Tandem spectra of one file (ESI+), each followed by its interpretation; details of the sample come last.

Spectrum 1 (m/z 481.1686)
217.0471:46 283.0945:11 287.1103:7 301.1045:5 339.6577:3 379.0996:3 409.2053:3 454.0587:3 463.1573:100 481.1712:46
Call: Tentative composition C21H30NaO11+. Retention 3.3 min.
Annotated peaks: 481.1712 C21H30NaO11+ precursor | 463.1573 C21H28NaO10+ (H2O lost) | 301.1045 C15H18NaO5+ | 287.1103 C11H20NaO7+ | 283.0945 C15H16NaO4+ | 217.0471 C10H10NaO4+

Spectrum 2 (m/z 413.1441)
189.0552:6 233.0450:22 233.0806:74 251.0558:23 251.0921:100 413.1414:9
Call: Likely formula C19H24O10 ([M+H]+, ion C19H25O10+). Retention 3.3 min.
Annotated peaks: 413.1414 C19H25O10+ precursor | 251.0921 C13H15O5+ | 251.0558 C12H11O6+ | 233.0806 C13H13O4+ | 233.0450 C12H9O5+ | 189.0552 C11H9O3+

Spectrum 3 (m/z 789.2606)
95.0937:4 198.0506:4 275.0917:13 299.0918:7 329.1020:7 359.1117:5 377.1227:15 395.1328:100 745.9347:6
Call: Composition C38H45O18+; not identified further. Retention 3.5 min.
Annotated peaks: 395.1328 C19H23O9+ | 377.1227 C19H21O8+ | 359.1117 C19H19O7+ | 329.1020 C18H17O6+ | 299.0918 C17H15O5+ | 275.0917 C15H15O5+

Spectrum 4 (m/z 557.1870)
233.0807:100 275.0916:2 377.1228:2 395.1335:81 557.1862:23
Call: Likely formula C25H32O14 ([M+H]+, ion C25H33O14+). Retention 3.5 min.
Annotated peaks: 557.1862 C25H33O14+ precursor | 395.1335 C19H23O9+ | 233.0807 C13H13O4+

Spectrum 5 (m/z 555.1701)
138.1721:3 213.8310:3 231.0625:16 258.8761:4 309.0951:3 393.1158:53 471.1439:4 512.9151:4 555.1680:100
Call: Composition C23H32NaO14+; not identified further. Retention 3.6 min.
Annotated peaks: 555.1680 C23H32NaO14+ precursor | 393.1158 C17H22NaO9+ | 309.0951 C13H18NaO7+ | 231.0625 C11H12NaO4+

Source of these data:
Organism: Aloe camperi
MS platform: Orbitrap Fusion
Study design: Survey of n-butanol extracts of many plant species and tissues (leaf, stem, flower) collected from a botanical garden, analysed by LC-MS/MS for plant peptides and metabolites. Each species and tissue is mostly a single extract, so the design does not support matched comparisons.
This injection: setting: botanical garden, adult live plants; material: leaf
Dataset: UM Matthaei botanical garden & Herbarium
